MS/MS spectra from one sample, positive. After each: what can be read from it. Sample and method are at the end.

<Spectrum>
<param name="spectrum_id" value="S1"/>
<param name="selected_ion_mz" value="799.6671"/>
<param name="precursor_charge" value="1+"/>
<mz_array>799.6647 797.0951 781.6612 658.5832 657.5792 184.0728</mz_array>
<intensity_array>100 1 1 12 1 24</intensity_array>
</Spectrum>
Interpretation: SM 41:2;O2, C46H91N2O6P, [M+H]+; sphingomyelin by its class-specific fragments. It comes off at 7.6 min.
Peaks:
184.0728 C5H15NO4P+
781.6612 C46H90N2O5P+ loss of H2O
799.6647 precursor

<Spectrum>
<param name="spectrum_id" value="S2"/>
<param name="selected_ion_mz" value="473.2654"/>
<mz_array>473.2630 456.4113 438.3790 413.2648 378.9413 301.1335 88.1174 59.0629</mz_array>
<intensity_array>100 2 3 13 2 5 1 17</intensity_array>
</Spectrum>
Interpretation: Unknown. It comes off at 8.3 min.

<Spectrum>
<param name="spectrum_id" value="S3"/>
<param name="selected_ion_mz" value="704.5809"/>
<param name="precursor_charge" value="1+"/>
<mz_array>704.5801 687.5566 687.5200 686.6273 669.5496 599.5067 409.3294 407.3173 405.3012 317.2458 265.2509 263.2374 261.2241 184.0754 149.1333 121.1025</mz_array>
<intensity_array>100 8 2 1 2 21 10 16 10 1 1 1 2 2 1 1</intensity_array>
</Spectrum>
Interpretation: The ion is C43H78NO6+. Likely class: Glycerolipids. It comes off at 8.3 min.
Peaks:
184.0754 C12H10NO+
405.3012 C25H41O4+
407.3173 C25H43O4+
409.3294 C25H45O4+
687.5566 C43H75O6+ loss of NH3
704.5801 precursor

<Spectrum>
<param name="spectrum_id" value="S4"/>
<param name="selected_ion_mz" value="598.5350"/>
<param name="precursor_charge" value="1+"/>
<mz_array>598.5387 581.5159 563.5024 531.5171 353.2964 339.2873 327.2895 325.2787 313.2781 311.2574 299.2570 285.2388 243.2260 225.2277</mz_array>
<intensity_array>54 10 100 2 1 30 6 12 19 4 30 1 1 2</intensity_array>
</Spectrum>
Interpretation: Likely formula C36H68O5 ([M+NH4]+, ion C36H72NO5+). Likely class: Glycerolipids. It comes off at 7.6 min.
Peaks:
299.2570 C18H35O3+
311.2574 C19H35O3+
313.2781 C22H35N+•
327.2895 C20H39O3+
339.2873 C21H39O3+
563.5024 C36H67O4+ loss of H2O + NH3
581.5159 C36H69O5+ loss of NH3
598.5387 precursor

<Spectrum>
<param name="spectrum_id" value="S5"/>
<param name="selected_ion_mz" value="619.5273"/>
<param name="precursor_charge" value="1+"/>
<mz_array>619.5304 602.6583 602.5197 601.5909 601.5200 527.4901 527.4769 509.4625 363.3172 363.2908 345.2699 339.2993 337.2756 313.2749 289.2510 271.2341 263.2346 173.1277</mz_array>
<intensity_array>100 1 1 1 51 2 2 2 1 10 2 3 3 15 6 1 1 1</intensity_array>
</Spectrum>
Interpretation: Likely formula C39H70O5 ([M+H]+, ion C39H71O5+). Likely class: Glycerolipids. It comes off at 7.7 min.
Peaks:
289.2510 C20H33O+
313.2749 C19H37O3+
337.2756 C21H37O3+
363.2908 C23H39O3+
601.5200 C39H69O4+ loss of H2O
619.5304 precursor

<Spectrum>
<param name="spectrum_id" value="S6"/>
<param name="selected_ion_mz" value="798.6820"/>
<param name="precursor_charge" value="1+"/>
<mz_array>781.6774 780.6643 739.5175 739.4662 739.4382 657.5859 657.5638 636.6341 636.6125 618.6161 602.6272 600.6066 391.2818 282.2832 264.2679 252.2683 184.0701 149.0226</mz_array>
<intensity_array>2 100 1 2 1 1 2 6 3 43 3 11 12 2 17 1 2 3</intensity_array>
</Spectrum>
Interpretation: Likely formula C47H91NO8 ([M+H]+, ion C47H92NO8+). Likely class: Sphingolipids. It comes off at 8.2 min.
Peaks:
264.2679 C18H34N+
391.2818 C24H39O4+
600.6066 C41H78NO+
618.6161 C41H80NO2+
780.6643 C47H90NO7+ loss of H2O

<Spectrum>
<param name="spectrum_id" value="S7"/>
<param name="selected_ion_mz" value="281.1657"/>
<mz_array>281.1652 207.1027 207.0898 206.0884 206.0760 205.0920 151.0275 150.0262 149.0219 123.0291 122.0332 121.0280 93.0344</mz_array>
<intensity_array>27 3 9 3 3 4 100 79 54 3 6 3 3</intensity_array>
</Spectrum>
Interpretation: Unknown. It comes off at 7.5 min.

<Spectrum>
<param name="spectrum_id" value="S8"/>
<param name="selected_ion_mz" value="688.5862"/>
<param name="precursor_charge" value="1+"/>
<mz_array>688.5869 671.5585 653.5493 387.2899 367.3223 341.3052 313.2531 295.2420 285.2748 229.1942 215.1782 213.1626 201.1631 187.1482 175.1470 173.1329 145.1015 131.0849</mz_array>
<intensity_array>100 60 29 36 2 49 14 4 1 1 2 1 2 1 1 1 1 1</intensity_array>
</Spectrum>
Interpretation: diacylglycerol; DG 18:0_22:5; C43H74O5; [M+NH4]+. It comes off at 8.1 min.
Peaks:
295.2420 C22H31+
313.2531 C22H33O+
341.3052 C21H41O3+
387.2899 C25H39O3+
653.5493 C43H73O4+ loss of H2O + NH3
671.5585 C43H75O5+ loss of NH3
688.5869 precursor

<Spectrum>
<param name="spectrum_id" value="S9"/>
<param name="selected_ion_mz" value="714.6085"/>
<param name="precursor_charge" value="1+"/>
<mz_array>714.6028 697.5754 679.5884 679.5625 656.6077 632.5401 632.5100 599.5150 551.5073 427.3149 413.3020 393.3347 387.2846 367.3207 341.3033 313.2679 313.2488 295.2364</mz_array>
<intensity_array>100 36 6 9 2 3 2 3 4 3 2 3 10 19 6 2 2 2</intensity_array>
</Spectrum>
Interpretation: Likely formula C45H76O5 ([M+NH4]+, ion C45H80NO5+). Likely class: Glycerolipids. It comes off at 8.2 min.
Peaks:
341.3033 C21H41O3+
367.3207 C23H43O3+
393.3347 C25H45O3+
413.3020 C27H41O3+
551.5073 C38H65NO+•
599.5150 C43H67O+
632.5401 C43H70NO2+ loss of C2H10O3
679.5625 C45H75O4+ loss of H2O + NH3
679.5884 C45H77NO3+•
697.5754 C45H77O5+ loss of NH3
714.6028 precursor

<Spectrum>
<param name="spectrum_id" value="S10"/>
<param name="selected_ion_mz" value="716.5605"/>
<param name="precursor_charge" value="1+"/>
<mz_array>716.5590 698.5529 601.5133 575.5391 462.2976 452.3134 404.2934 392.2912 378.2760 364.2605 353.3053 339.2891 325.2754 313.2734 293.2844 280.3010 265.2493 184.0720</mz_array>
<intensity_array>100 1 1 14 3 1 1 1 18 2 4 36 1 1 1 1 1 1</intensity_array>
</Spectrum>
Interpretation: Likely formula C40H78NO7P ([M+H]+, ion C40H79NO7P+). Likely class: Glycerophospholipids. It comes off at 7.4 min.
Peaks:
339.2891 C21H39O3+
353.3053 C22H41O3+
462.2976 C23H45NO6P+
575.5391 C38H71O3+
716.5590 precursor

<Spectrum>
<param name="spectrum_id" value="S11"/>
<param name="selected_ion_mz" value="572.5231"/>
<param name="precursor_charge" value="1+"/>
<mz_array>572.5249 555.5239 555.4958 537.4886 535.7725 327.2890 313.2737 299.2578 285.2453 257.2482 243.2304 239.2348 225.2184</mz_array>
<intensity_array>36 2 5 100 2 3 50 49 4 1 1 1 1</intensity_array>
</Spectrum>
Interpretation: DG 15:0_16:0, C34H66O5, [M+NH4]+; diacylglycerol by its class-specific fragments. It comes off at 7.6 min.
Peaks:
299.2578 C18H35O3+
313.2737 C19H37O3+
537.4886 C34H65O4+ loss of H2O + NH3
555.4958 C34H67O5+ loss of NH3
572.5249 precursor

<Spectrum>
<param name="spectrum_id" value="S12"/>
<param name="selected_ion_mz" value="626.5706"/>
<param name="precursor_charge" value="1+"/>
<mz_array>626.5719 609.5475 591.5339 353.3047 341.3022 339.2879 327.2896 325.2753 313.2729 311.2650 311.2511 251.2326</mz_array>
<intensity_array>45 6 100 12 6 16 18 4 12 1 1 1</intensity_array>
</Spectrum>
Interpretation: Likely formula C38H72O5 ([M+NH4]+, ion C38H76NO5+). Likely class: Glycerolipids. It comes off at 8.2 min.
Peaks:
313.2729 C19H37O3+
327.2896 C20H39O3+
339.2879 C21H39O3+
341.3022 C21H41O3+
353.3047 C22H41O3+
591.5339 C38H71O4+ loss of H2O + NH3
609.5475 C38H73O5+ loss of NH3
626.5719 precursor

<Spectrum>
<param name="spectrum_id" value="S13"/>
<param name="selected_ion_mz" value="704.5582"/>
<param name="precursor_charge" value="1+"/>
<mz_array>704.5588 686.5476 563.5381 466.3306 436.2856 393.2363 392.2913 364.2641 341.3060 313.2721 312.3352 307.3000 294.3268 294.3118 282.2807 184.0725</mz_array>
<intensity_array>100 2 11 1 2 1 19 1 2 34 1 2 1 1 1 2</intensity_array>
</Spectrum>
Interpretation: The ion is C39H79NO7P+. Likely class: Glycerophospholipids. It comes off at 7.7 min.
Peaks:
184.0725 C5H15NO4P+
307.3000 C21H39O+
313.2721 C19H37O3+
341.3060 C21H41O3+
392.2913 C20H43NO4P+
563.5381 C37H71O3+
686.5476 C39H77NO6P+ loss of H2O
704.5588 precursor

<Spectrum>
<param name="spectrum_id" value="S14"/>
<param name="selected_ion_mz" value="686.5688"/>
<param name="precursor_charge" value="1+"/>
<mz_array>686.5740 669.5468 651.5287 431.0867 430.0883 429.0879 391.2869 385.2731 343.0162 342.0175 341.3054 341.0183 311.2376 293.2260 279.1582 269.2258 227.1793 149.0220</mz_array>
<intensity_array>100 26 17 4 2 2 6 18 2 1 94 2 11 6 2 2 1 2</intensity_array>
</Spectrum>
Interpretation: [M+NH4]+ of DG 18:0_22:6, C43H72O5 (rule-based lipid annotation). It comes off at 8.0 min.
Peaks:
293.2260 C22H29+
311.2376 C22H31O+
341.3054 C21H41O3+
385.2731 C25H37O3+
651.5287 C43H71O4+ loss of H2O + NH3
669.5468 C43H73O5+ loss of NH3
686.5740 precursor

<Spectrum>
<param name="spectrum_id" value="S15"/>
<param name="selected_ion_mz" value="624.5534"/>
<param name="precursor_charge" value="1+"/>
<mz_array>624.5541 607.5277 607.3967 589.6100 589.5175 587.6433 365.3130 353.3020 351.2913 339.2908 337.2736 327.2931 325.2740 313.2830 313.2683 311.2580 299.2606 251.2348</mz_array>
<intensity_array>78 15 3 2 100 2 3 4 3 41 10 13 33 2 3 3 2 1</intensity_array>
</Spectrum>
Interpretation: [M+NH4]+ of DG 17:1_18:1, C38H70O5 (rule-based lipid annotation). It comes off at 7.8 min.
Peaks:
325.2740 C20H37O3+
327.2931 C23H37N+•
337.2736 C21H37O3+
339.2908 C21H39O3+
589.5175 C38H69O4+ loss of H2O + NH3
607.5277 C38H71O5+ loss of NH3
624.5541 precursor

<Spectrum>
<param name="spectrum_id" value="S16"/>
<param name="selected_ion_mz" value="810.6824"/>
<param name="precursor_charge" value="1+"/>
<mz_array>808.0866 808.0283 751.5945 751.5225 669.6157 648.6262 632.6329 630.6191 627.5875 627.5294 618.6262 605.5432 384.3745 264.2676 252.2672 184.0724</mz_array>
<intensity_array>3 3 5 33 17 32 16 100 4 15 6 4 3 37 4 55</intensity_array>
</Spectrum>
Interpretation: Level 3: HexCer 18:1;O2/24:1 | C48H91NO8 | [M+H]+. It comes off at 8.2 min.
Peaks:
252.2672 C17H34N+
264.2676 C18H34N+
630.6191 C42H80NO2+
632.6329 C42H82NO2+
648.6262 C42H82NO3+
669.6157 C45H81O3+

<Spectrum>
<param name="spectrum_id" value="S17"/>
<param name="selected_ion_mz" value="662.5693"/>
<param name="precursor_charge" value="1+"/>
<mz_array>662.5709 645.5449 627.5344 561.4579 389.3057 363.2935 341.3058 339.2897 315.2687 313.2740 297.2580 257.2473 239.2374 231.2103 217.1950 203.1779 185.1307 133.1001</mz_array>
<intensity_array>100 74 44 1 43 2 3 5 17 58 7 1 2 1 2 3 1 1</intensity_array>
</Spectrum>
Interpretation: Fragments are those of a diacylglycerol. Mass fits DG 16:0_22:4, C41H72O5, as [M+NH4]+. Double-bond positions are not determined. It comes off at 7.9 min.
Peaks:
297.2580 C22H33+
313.2740 C19H37O3+
315.2687 C22H35O+
339.2897 C21H39O3+
341.3058 C21H41O3+
389.3057 C25H41O3+
627.5344 C41H71O4+ loss of H2O + NH3
645.5449 C41H73O5+ loss of NH3
662.5709 precursor

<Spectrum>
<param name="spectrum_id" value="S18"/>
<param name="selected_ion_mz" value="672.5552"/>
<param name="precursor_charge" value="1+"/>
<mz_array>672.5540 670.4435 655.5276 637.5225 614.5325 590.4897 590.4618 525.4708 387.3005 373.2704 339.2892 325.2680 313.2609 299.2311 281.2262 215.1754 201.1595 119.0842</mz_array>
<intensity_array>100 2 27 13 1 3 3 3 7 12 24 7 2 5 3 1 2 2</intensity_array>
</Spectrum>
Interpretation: [M+NH4]+ of DG 18:1_21:5, C42H70O5 (rule-based lipid annotation). It comes off at 7.5 min.
Peaks:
119.0842 C9H11+
281.2262 C21H29+
339.2892 C21H39O3+
373.2704 C24H37O3+
637.5225 C42H69O4+ loss of H2O + NH3
655.5276 C42H71O5+ loss of NH3
672.5540 precursor

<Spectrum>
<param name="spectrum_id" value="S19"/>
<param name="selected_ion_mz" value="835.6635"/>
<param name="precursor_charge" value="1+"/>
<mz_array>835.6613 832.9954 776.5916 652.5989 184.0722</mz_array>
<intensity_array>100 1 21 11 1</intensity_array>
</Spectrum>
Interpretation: Lipid SM 42:2;O2 (C47H93N2O6P, [M+Na]+); chains and positions are not fixed. It comes off at 7.8 min.
Peaks:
776.5916 C44H84NNaO6P+ loss of C3H9N
835.6613 precursor

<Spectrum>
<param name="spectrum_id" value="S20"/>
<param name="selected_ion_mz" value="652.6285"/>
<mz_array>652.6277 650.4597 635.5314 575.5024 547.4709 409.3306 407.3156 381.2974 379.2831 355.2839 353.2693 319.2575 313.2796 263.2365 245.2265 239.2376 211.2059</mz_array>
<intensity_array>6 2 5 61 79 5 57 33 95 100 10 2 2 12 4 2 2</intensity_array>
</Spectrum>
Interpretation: Not annotated. It comes off at 8.0 min.

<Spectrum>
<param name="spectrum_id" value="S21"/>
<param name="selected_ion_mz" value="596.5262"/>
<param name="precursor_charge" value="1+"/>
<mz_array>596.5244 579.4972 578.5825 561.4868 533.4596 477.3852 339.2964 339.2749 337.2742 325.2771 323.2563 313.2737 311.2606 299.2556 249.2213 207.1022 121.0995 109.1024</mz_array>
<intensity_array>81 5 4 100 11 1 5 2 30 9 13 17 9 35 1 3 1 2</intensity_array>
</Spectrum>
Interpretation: Level 3: DG 33:2 | C36H66O5 | [M+NH4]+. It comes off at 7.3 min.
Peaks:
299.2556 C18H35O3+
313.2737 C19H37O3+
323.2563 C20H35O3+
337.2742 C21H37O3+
533.4596 C34H61O4+ loss of C2H9NO
561.4868 C36H65O4+ loss of H2O + NH3
579.4972 C36H67O5+ loss of NH3
596.5244 precursor

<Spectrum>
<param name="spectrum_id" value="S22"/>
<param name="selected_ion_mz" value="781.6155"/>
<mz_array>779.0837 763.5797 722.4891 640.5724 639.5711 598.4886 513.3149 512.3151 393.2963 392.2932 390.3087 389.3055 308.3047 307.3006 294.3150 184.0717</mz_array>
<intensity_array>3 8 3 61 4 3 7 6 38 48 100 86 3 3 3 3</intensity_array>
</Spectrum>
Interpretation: Unknown. It comes off at 7.6 min.

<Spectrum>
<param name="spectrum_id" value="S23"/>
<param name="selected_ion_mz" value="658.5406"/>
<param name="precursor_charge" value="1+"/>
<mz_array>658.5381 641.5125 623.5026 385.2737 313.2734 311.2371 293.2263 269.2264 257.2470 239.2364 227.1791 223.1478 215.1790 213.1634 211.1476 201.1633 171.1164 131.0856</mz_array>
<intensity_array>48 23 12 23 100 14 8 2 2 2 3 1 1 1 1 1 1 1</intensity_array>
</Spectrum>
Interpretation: Lipid: DG 16:0_22:6 (C41H68O5, [M+NH4]+). It comes off at 7.4 min.
Peaks:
293.2263 C22H29+
311.2371 C22H31O+
313.2734 C19H37O3+
385.2737 C25H37O3+
623.5026 C41H67O4+ loss of H2O + NH3
641.5125 C41H69O5+ loss of NH3
658.5381 precursor

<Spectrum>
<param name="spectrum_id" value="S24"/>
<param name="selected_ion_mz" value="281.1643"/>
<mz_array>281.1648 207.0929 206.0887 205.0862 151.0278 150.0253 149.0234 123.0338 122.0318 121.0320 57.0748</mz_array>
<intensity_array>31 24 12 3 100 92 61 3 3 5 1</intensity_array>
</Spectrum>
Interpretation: No confident match or formula. It comes off at 8.2 min.

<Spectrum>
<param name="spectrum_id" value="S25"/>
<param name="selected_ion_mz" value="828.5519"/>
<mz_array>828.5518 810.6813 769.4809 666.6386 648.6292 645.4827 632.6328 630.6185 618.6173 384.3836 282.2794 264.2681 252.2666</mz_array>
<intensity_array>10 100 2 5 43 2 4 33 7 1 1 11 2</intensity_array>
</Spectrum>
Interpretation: No confident match or formula. It comes off at 8.2 min.

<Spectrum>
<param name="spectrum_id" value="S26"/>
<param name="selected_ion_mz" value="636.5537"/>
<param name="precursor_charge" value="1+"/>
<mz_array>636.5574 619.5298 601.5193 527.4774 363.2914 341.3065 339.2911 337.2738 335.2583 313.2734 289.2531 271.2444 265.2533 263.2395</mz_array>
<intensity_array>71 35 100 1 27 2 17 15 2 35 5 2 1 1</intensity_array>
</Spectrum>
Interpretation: Level 3: DG 36:3 | C39H70O5 | [M+NH4]+. It comes off at 7.7 min.
Peaks:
289.2531 C20H33O+
313.2734 C19H37O3+
337.2738 C21H37O3+
363.2914 C23H39O3+
601.5193 C39H69O4+ loss of H2O + NH3
619.5298 C39H71O5+ loss of NH3
636.5574 precursor

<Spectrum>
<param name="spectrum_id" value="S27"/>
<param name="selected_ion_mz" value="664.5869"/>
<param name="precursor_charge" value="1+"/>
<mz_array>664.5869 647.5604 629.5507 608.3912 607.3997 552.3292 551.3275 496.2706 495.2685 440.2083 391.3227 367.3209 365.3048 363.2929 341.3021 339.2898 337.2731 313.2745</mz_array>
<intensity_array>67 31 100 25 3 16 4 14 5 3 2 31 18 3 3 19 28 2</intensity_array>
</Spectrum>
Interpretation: diacylglycerol; DG 38:3; C41H74O5; [M+NH4]+. It comes off at 8.1 min.
Peaks:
337.2731 C21H37O3+
339.2898 C21H39O3+
365.3048 C23H41O3+
367.3209 C23H43O3+
629.5507 C41H73O4+ loss of H2O + NH3
647.5604 C41H75O5+ loss of NH3
664.5869 precursor

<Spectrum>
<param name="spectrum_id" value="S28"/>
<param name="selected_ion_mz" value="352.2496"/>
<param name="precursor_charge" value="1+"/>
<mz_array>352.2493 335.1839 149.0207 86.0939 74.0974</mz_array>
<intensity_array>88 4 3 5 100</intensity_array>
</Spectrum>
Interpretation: The ion is C20H34NO4+. It comes off at 8.3 min.
Peaks:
74.0974 C4H12N+
352.2493 precursor

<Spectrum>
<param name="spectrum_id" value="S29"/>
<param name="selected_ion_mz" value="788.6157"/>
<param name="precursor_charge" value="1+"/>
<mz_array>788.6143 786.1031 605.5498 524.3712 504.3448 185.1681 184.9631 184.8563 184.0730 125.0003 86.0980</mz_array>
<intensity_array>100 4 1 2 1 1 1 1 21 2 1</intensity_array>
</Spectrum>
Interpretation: Fragments are those of a phosphatidylcholine. Mass fits PC 36:1, C44H86NO8P, as [M+H]+. It comes off at 7.3 min.
Peaks:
125.0003 C2H6O4P+
184.0730 C5H15NO4P+
524.3712 C26H55NO7P+
788.6143 precursor

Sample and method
Organism or sample type: Mus musculus
Sample: material: tibialis anterior skeletal muscle; method: positive mode; health: muscular dystrophy model; genotype: mdx/mTR mutant
Study: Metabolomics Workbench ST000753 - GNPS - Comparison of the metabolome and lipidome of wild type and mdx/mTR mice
Tags: Metabolomics Workbench, ST000753, MS analysis
